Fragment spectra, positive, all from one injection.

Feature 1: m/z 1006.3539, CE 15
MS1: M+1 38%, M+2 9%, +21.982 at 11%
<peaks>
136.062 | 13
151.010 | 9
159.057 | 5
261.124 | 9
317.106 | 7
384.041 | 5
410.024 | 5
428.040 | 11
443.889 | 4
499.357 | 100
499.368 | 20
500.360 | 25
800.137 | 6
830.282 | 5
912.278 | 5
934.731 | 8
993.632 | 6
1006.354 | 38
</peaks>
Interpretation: Palmityl-CoA, CCCCCCCCCCCCCCCC(=O)SCCNC(=O)CCNC(=O)C(O)C(C)(C)COP(=O)(O)OP(=O)(O)OCC1OC(n2cnc3c(N)ncnc32)C(O)C1OP(=O)(O)O or a close isomer (C37H66N7O17P3S, [M+H]+). Confidence 0.94. It comes off at 11.0 min.
Possible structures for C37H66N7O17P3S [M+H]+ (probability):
  Palmityl-CoA, CCCCCCCCCCCCCCCC(=O)SCCNC(=O)CCNC(=O)C(O)C(C)(C)COP(=O)(O)OP(=O)(O)OCC1OC(n2cnc3c(N)ncnc32)C(O)C1OP(=O)(O)O, p=0.16
  isopalmitoyl-CoA, CC(C)CCCCCCCCCCCCC(=O)SCCNC(=O)CCNC(=O)C(O)C(C)(C)COP(=O)(O)OP(=O)(O)OCC1OC(n2cnc3c(N)ncnc32)C(O)C1OP(=O)(O)O, p=0.06
  CCCCCCCCCCCCC(C)CC(=O)SCCNC(=O)CCNC(=O)C(O)C(C)(C)COP(=O)(O)OP(=O)(O)OCC1OC(n2cnc3c(N)ncnc32)C(O)C1OP(=O)(O)O, p=0.05
  methylpentadecanoyl-CoA, CCCCCCCCCCCCCC(C)C(=O)SCCNC(=O)CCNC(=O)C(O)C(C)(C)COP(=O)(O)OP(=O)(O)OCC1OC(n2cnc3c(N)ncnc32)C(O)C1OP(=O)(O)O, p=0.04
  CCCCCCCCCC(C)CCCCC(=O)SCCNC(=O)CCNC(=O)C(O)C(C)(C)COP(=O)(O)OP(=O)(O)OCC1OC(n2cnc3c(N)ncnc32)C(O)C1OP(=O)(O)O, p=0.03
  not listed, p=0.66

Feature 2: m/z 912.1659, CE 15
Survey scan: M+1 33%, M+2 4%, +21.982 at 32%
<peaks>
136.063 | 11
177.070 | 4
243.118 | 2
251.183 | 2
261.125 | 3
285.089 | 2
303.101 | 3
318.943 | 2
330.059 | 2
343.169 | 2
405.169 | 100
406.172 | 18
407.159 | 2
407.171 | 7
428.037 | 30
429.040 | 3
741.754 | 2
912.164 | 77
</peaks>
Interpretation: 3-Hydroxy-3-methylglutaryl-CoA, CC(O)(CC(=O)O)CC(=O)SCCNC(=O)CCNC(=O)C(O)C(C)(C)COP(=O)(O)OP(=O)(O)OCC1OC(n2cnc3c(N)ncnc32)C(O)C1OP(=O)(O)O or a close isomer (C27H44N7O20P3S, [M+H]+). Likely class: Fatty Acyls. Confidence 0.98. It comes off at 1.8 min.
Possible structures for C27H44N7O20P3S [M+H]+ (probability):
  3-Hydroxy-3-methylglutaryl-CoA, CC(O)(CC(=O)O)CC(=O)SCCNC(=O)CCNC(=O)C(O)C(C)(C)COP(=O)(O)OP(=O)(O)OCC1OC(n2cnc3c(N)ncnc32)C(O)C1OP(=O)(O)O, p=0.37
  CC(O)(CCC(=O)O)C(=O)SCCNC(=O)CCNC(=O)C(O)C(C)(C)COP(=O)(O)OP(=O)(O)OCC1OC(n2cnc3c(N)ncnc32)C(O)C1OP(=O)(O)O, p=0.05
  CC(O)(CCC(=O)SCCNC(=O)CCNC(=O)C(O)C(C)(C)COP(=O)(O)OP(=O)(O)OCC1OC(n2cnc3c(N)ncnc32)C(O)C1OP(=O)(O)O)C(=O)O, p=0.03
  not listed, p=0.55

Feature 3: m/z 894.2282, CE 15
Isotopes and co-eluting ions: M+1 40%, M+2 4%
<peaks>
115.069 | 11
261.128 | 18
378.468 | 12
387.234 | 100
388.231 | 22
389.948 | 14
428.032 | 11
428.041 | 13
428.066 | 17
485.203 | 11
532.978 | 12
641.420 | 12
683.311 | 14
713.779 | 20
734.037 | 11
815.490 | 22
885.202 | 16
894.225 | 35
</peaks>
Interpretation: Likely formula C29H50N7O17P3S ([M+H]+, ion C29H51N7O17P3S+). Likely class: Fatty Acyls. Confidence 0.92. It comes off at 8.2 min.
Possible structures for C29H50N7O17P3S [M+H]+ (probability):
  octanoyl-CoA, CCCCCCCC(=O)SCCNC(=O)CCNC(=O)C(O)C(C)(C)COP(=O)(O)OP(=O)(O)OCC1OC(n2cnc3c(N)ncnc32)C(O)C1OP(=O)(O)O, p=0.46
  Valproyl-CoA, CCCC(CCC)C(=O)SCCNC(=O)CCNC(=O)C(O)C(C)(C)COP(=O)(O)OP(=O)(O)OCC1OC(n2cnc3c(N)ncnc32)C(O)C1OP(=O)(O)O, p=0.07
  CCCCC(C)CC(=O)SCCNC(=O)CCNC(=O)C(O)C(C)(C)COP(=O)(O)OP(=O)(O)OCC1OC(n2cnc3c(N)ncnc32)C(O)C1OP(=O)(O)O, p=0.05
  CCC(C)CCCC(=O)SCCNC(=O)CCNC(=O)C(O)C(C)(C)COP(=O)(O)OP(=O)(O)OCC1OC(n2cnc3c(N)ncnc32)C(O)C1OP(=O)(O)O, p=0.03
  CCCCCC(C)C(=O)SCCNC(=O)CCNC(=O)C(O)C(C)(C)COP(=O)(O)OP(=O)(O)OCC1OC(n2cnc3c(N)ncnc32)C(O)C1OP(=O)(O)O, p=0.03
  not listed, p=0.36

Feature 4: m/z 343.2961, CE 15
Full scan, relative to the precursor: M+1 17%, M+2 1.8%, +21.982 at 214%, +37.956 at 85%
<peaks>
52.906 | 5
53.949 | 5
57.007 | 4
67.055 | 3
71.070 | 2
81.966 | 2
106.063 | 3
111.861 | 2
175.088 | 3
190.153 | 3
205.167 | 5
226.217 | 16 C14H28NO+ loss of C5H11NO2
240.233 | 100 C15H30NO+ loss of C4H9NO2
241.237 | 20
270.902 | 3
276.310 | 3
287.839 | 3
296.231 | 3
</peaks>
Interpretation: Ion formula C19H39N2O3+; adduct and structure open. Confidence 1.00. It comes off at 9.8 min.

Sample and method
MS platform: Waters SYNAPT G2-S
